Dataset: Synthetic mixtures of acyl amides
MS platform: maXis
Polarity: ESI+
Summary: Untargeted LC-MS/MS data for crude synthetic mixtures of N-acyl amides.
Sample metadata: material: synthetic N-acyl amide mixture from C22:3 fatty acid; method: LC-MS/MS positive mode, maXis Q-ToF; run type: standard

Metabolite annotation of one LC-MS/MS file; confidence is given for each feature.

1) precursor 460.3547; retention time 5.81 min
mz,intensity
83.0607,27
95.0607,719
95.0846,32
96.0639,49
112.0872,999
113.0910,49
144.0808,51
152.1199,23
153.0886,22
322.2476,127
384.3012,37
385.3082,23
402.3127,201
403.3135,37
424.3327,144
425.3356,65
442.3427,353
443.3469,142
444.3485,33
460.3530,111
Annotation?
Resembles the [M+H]+ spectrum of *NCCc1ncc[nH]1 with * = one 22:4 acyl chain (m/z 426.3479); the precursor differs by +H2O2. So [M+H]+ of C27H45N3O3. Reads as two hydroxyls across a double bond. Treat the relationship as a lead only.
Annotated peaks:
83.0607 = C4H7N2+
95.0607 = C5H7N2+
112.0872 = C5H10N3+
442.3427 = C27H44N3O2+ (H2O lost)
460.3530 = C27H46N3O3+ precursor

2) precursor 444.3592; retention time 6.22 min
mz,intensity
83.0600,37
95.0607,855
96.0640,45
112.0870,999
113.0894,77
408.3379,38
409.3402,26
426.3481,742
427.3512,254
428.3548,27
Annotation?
Ion C27H46N3O2+, likely [M+H]+ of C27H45N3O2; structure open. Class: Fatty Acyls.
Annotated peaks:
95.0607 = C5H7N2+
112.0870 = C5H10N3+
426.3481 = C27H44N3O+ (H2O lost)

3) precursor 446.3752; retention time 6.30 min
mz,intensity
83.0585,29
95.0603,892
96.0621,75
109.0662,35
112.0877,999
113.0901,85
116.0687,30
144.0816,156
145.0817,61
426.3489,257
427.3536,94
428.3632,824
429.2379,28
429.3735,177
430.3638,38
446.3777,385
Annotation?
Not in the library, but it fragments like *NCCc1ncc[nH]1 with * = one 22:3 acyl chain offset by +18.0106 = +H2O. That gives C27H48N3O2+. Most simply water added: a hydrated form, or a less dehydrated ion of the same compound, position undetermined. Treat the relationship as a lead only.
Annotated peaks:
95.0603 = C5H7N2+
112.0877 = C5H10N3+
428.3632 = C27H46N3O+ (H2O lost)
429.3735 = C27H47N3O+•
446.3777 = C27H48N3O2+ precursor

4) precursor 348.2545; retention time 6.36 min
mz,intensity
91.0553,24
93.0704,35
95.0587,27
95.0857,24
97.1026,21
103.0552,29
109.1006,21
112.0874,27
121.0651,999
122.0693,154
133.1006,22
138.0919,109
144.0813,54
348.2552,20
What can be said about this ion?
The ion is C21H34NO3+. Class: Benzene and substituted derivatives.
Annotated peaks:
121.0651 = C8H9O+
138.0919 = C8H12NO+
348.2552 = C21H34NO3+ precursor

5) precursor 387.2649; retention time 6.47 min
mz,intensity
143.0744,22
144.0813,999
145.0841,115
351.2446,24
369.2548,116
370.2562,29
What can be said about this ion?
Ion C23H35N2O3+, likely [M+H]+ of C23H34N2O3; structure open. Class: Indoles and derivatives.
Ranked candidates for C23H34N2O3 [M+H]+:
O=C(O)CCCCCCCCCCCC(=O)NCCc1c[nH]c2ccccc12 (in silico), p=19%
other, p=81%
Annotated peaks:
369.2548 = C23H33N2O2+ (H2O lost)

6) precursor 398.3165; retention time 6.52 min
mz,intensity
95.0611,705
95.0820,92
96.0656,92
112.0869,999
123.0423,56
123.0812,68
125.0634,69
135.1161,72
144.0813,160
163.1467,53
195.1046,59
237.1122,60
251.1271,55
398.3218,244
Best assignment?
Ion C25H40N3O+, likely [M+H]+ of C25H39N3O; structure open. Class: Fatty Acyls.
Annotated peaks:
95.0611 = C5H7N2+
112.0869 = C5H10N3+
123.0812 = C8H11O+
135.1161 = C10H15+
398.3218 = C25H40N3O+ precursor

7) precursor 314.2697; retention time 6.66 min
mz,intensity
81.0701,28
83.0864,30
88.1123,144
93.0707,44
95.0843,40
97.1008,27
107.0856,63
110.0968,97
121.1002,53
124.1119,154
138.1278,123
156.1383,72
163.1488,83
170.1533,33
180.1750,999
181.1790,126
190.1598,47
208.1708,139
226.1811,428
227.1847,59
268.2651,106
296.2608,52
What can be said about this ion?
Ion C18H36NO3+, likely [M+H]+ of C18H35NO3; structure open.
Ranked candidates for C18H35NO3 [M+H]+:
CCCCCNC(=O)CCCCCCCCCCCC(=O)O (in silico), p=8%
CCC(C)CNC(=O)CCCCCCCCCCCC(=O)O (in silico), p=6%
other, p=86%
Annotated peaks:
88.1123 = C5H14N+
93.0707 = C7H9+
107.0856 = C8H11+
110.0968 = C7H12N+
124.1119 = C8H14N+
138.1278 = C9H16N+
156.1383 = C9H18NO+
163.1488 = C12H19+
180.1750 = C12H22N+
226.1811 = C13H24NO2+ (C5H12O lost)
268.2651 = C17H34NO+ (CH2O2 lost)

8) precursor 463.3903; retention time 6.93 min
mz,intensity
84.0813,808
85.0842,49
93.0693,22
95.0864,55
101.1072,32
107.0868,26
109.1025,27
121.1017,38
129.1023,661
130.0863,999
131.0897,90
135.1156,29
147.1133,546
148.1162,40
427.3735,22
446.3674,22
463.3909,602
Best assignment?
The ion is C28H51N2O3+. Class: Carboxylic acids and derivatives.
Annotated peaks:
84.0813 = C5H10N+
95.0864 = C7H11+
129.1023 = C6H13N2O+
130.0863 = C6H12NO2+
147.1133 = C6H15N2O2+
463.3909 = C28H51N2O3+ precursor

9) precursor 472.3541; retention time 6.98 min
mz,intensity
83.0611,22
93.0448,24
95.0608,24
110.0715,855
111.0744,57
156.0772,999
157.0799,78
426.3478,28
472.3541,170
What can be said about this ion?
The ion is C28H46N3O3+. Class: Carboxylic acids and derivatives.
Annotated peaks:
110.0715 = C5H8N3+
156.0772 = C6H10N3O2+
472.3541 = C28H46N3O3+ precursor

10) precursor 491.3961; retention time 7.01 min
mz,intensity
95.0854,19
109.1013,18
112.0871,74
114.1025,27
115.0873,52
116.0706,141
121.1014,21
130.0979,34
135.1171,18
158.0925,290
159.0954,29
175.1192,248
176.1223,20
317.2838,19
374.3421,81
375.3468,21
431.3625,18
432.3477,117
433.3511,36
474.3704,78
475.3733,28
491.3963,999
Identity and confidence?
Ion C28H51N4O3+, likely [M+H]+ of C28H50N4O3; structure open. Class: Carboxylic acids and derivatives.
Annotated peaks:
95.0854 = C7H11+
109.1013 = C8H13+
112.0871 = C5H10N3+
114.1025 = C5H12N3+
115.0873 = C5H11N2O+
116.0706 = C5H10NO2+
121.1014 = C9H13+
130.0979 = C5H12N3O+
135.1171 = C10H15+
158.0925 = C6H12N3O2+
175.1192 = C6H15N4O2+
317.2838 = C22H37O+
374.3421 = C25H44NO+
431.3625 = C27H47N2O2+ (CH4N2O lost)
432.3477 = C27H46NO3+ (CH5N3 lost)
474.3704 = C28H48N3O3+ (NH3 lost)
491.3963 = C28H51N4O3+ precursor

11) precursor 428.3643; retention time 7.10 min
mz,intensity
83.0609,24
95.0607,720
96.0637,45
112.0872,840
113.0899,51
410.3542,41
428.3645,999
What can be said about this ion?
Ion C27H46N3O+, likely [M+H]+ of C27H45N3O; structure open. Class: Fatty Acyls.
Ranked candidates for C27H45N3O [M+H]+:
histamine-C22:3, CCC=CCC=CCC=CCCCCCCCCCCCC(=O)NCCc1ncc[nH]1, p=30%
other, p=70%
Annotated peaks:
95.0607 = C5H7N2+
112.0872 = C5H10N3+
410.3542 = C27H44N3+ (H2O lost)
428.3645 = C27H46N3O+ precursor

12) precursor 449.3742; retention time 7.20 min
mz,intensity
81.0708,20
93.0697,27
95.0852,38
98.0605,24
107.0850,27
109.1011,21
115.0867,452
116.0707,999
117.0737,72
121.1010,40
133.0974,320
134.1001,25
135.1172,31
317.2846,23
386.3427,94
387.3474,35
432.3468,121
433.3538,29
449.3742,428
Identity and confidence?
Ion C27H49N2O3+, likely [M+H]+ of C27H48N2O3; structure open. Class: Carboxylic acids and derivatives.
Annotated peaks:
115.0867 = C5H11N2O+
116.0707 = C5H10NO2+
121.1010 = C9H13+
133.0974 = C5H13N2O2+
386.3427 = C26H44NO+ (CH5NO2 lost)
432.3468 = C27H46NO3+ (NH3 lost)
449.3742 = C27H49N2O3+ precursor

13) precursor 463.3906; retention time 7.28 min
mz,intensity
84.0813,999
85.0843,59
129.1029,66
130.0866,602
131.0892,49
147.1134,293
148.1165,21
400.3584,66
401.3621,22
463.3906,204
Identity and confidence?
Ion C28H51N2O3+, likely [M+H]+ of C28H50N2O3; structure open. Class: Carboxylic acids and derivatives.
Annotated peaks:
84.0813 = C5H10N+
129.1029 = C6H13N2O+
130.0866 = C6H12NO2+
147.1134 = C6H15N2O2+
400.3584 = C27H46NO+ (CH5NO2 lost)
463.3906 = C28H51N2O3+ precursor

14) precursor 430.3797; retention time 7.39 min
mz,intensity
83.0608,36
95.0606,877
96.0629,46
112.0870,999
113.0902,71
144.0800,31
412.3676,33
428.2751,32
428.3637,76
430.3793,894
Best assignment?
Ion C27H48N3O+, likely [M+H]+ of C27H47N3O; structure open. Class: Fatty Acyls.
Ranked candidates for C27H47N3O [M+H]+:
CCCCCCC=CCC=CCCCCCCCCCCC(=O)NCCc1ncc[nH]1 (in silico), p=11%
other, p=89%
Annotated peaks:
95.0606 = C5H7N2+
112.0870 = C5H10N3+
430.3793 = C27H48N3O+ precursor

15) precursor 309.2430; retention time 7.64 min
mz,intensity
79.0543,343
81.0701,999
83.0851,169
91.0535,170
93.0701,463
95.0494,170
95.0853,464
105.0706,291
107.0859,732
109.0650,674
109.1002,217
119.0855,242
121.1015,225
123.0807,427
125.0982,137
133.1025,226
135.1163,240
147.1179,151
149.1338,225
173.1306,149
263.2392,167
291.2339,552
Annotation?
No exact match. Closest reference: FA 18:2;O3 ([M+H-2H2O]+ 293.2111), shifted by +16.0313 (+CH4). That gives C19H33O3+. Treat the relationship as a lead only.
Annotated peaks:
79.0543 = C6H7+
81.0701 = C6H9+
83.0851 = C6H11+
91.0535 = C7H7+
93.0701 = C7H9+
95.0494 = C6H7O+
95.0853 = C7H11+
105.0706 = C8H9+
107.0859 = C8H11+
109.0650 = C7H9O+
119.0855 = C9H11+
121.1015 = C9H13+
123.0807 = C8H11O+
135.1163 = C10H15+
147.1179 = C11H15+
149.1338 = C11H17+
291.2339 = C19H31O2+ (H2O lost)

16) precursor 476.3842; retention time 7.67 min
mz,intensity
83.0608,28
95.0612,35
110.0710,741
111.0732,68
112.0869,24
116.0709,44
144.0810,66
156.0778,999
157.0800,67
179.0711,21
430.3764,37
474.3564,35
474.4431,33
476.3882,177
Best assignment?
Ion C28H50N3O3+, likely [M+H]+ of C28H49N3O3; structure open. Class: Carboxylic acids and derivatives.
Ranked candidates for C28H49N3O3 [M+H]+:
CCCCCCCCCCC=CCCCCCCCCCC(=O)NC(Cc1ncc[nH]1)C(=O)O (in silico), p=12%
other, p=88%
Annotated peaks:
110.0710 = C5H8N3+
116.0709 = C5H10NO2+
156.0778 = C6H10N3O2+
476.3882 = C28H50N3O3+ precursor

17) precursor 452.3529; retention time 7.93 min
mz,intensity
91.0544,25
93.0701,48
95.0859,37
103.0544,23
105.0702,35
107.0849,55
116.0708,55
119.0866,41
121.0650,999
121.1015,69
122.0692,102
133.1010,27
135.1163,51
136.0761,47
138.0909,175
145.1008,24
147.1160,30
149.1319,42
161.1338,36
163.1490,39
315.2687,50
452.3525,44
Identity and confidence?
FA 22:4 amide of tyramine, C30H45NO2, [M+H]+ (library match). Class: N-acyl amide.
Annotated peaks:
91.0544 = C7H7+
93.0701 = C7H9+
95.0859 = C7H11+
103.0544 = C8H7+
105.0702 = C8H9+
107.0849 = C8H11+
119.0866 = C9H11+
121.0650 = C8H9O+
121.1015 = C9H13+
133.1010 = C10H13+
135.1163 = C10H15+
136.0761 = C8H10NO+
138.0909 = C8H12NO+
145.1008 = C11H13+
149.1319 = C11H17+
163.1490 = C12H19+
315.2687 = C22H35O+
452.3525 = C30H46NO2+ precursor

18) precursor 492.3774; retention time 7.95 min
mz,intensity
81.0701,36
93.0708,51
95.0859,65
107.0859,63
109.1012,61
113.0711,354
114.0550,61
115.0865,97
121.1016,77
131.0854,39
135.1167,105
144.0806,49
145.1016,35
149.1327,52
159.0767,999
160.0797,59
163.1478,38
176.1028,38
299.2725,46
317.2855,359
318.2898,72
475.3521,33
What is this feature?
Ion C28H50N3O4+, likely [M+H]+ of C28H49N3O4; structure open. Class: Carboxylic acids and derivatives.
Annotated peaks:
93.0708 = C7H9+
95.0859 = C7H11+
107.0859 = C8H11+
109.1012 = C8H13+
113.0711 = C5H9N2O+
114.0550 = C5H8NO2+
115.0865 = C5H11N2O+
121.1016 = C9H13+
135.1167 = C10H15+
149.1327 = C11H17+
159.0767 = C6H11N2O3+
299.2725 = C22H35+
317.2855 = C22H37O+

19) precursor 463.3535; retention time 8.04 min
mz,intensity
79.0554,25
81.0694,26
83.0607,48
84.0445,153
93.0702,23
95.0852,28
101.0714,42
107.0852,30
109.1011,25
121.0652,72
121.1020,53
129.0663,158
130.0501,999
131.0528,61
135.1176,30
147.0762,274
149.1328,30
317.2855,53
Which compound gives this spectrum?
Ion C27H47N2O4+, likely [M+H]+ of C27H46N2O4; structure open. Class: Carboxylic acids and derivatives.
Annotated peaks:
83.0607 = C4H7N2+
84.0445 = C4H6NO+
101.0714 = C4H9N2O+
121.0652 = C8H9O+
121.1020 = C9H13+
129.0663 = C5H9N2O2+
130.0501 = C5H8NO3+
147.0762 = C5H11N2O3+
317.2855 = C22H37O+

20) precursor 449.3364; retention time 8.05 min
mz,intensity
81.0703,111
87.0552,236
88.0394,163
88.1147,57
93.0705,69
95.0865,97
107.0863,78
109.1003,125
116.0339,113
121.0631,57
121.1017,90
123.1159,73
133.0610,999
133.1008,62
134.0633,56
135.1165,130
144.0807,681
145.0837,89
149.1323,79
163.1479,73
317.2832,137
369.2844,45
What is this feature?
Ion C26H45N2O4+, likely [M+H]+ of C26H44N2O4; structure open. Class: Carboxylic acids and derivatives.
Annotated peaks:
81.0703 = C6H9+
87.0552 = C3H7N2O+
88.0394 = C3H6NO2+
93.0705 = C7H9+
95.0865 = C7H11+
107.0863 = C8H11+
116.0339 = C4H6NO3+
121.1017 = C9H13+
133.0610 = C4H9N2O3+
133.1008 = C10H13+
135.1165 = C10H15+
149.1323 = C11H17+
163.1479 = C12H19+
317.2832 = C22H37O+

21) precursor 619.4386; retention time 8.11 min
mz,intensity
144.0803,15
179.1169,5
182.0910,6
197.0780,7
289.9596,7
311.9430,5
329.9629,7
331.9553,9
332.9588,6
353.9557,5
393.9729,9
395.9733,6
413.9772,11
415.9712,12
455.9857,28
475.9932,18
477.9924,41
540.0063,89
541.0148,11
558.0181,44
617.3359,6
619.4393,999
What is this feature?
Unknown.

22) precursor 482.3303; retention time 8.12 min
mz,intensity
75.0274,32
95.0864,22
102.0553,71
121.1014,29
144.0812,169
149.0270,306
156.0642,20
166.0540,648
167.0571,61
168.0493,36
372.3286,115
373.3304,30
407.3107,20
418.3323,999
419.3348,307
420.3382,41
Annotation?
Ion C27H48NO4S+, likely [M+H]+ of C27H47NO4S; structure open. Class: Carboxylic acids and derivatives.
Annotated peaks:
102.0553 = C4H8NO2+
149.0270 = C5H9O3S+
166.0540 = C5H12NO3S+
418.3323 = C26H44NO3+ (CH4OS lost)

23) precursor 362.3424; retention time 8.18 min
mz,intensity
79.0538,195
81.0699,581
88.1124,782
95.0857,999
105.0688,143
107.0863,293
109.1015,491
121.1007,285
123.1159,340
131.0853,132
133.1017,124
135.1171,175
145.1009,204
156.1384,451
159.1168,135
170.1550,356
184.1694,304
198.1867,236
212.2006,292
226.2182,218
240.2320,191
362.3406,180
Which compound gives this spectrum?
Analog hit: *NCCCCC with * = one 20:3 acyl chain | [M+H]+ | delta -14.0157 | -CH2. So [M+H]+ of C24H43NO. Most simply one CH2 fewer (demethylated form or lower homolog), position undetermined.
Annotated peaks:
79.0538 = C6H7+
81.0699 = C6H9+
88.1124 = C5H14N+
95.0857 = C7H11+
107.0863 = C8H11+
109.1015 = C8H13+
121.1007 = C9H13+
131.0853 = C10H11+
133.1017 = C10H13+
135.1171 = C10H15+
145.1009 = C11H13+
156.1384 = C9H18NO+
159.1168 = C12H15+
170.1550 = C10H20NO+
184.1694 = C11H22NO+
198.1867 = C12H24NO+
212.2006 = C13H26NO+
226.2182 = C14H28NO+
240.2320 = C15H30NO+
362.3406 = C24H44NO+ precursor

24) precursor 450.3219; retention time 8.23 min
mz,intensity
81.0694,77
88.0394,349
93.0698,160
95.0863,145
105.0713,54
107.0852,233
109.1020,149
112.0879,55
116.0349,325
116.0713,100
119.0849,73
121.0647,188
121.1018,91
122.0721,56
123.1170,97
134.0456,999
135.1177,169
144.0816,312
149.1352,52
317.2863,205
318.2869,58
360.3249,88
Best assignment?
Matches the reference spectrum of FA 22:3 amide of aspartic acid: C26H43NO5, ion [M+H]+. (N-acyl amide).
Annotated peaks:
81.0694 = C6H9+
88.0394 = C3H6NO2+
93.0698 = C7H9+
95.0863 = C7H11+
107.0852 = C8H11+
109.1020 = C8H13+
116.0349 = C4H6NO3+
116.0713 = C5H10NO2+
119.0849 = C9H11+
121.0647 = C8H9O+
121.1018 = C9H13+
123.1170 = C9H15+
134.0456 = C4H8NO4+
135.1177 = C10H15+
317.2863 = C22H37O+

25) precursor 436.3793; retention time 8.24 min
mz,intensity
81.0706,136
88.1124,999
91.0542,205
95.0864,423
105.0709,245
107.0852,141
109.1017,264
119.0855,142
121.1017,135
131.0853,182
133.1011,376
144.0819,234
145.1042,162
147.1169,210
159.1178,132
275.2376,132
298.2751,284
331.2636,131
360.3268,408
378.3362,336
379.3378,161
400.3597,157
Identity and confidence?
The ion is C27H50NO3+.
Annotated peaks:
81.0706 = C6H9+
88.1124 = C5H14N+
91.0542 = C7H7+
95.0864 = C7H11+
105.0709 = C8H9+
107.0852 = C8H11+
109.1017 = C8H13+
119.0855 = C9H11+
121.1017 = C9H13+
131.0853 = C10H11+
133.1011 = C10H13+
147.1169 = C11H15+
159.1178 = C12H15+
275.2376 = C19H31O+
298.2751 = C18H36NO2+
360.3268 = C24H42NO+ (C3H8O2 lost)
378.3362 = C24H44NO2+ (C3H6O lost)
400.3597 = C27H46NO+ (2 H2O lost)
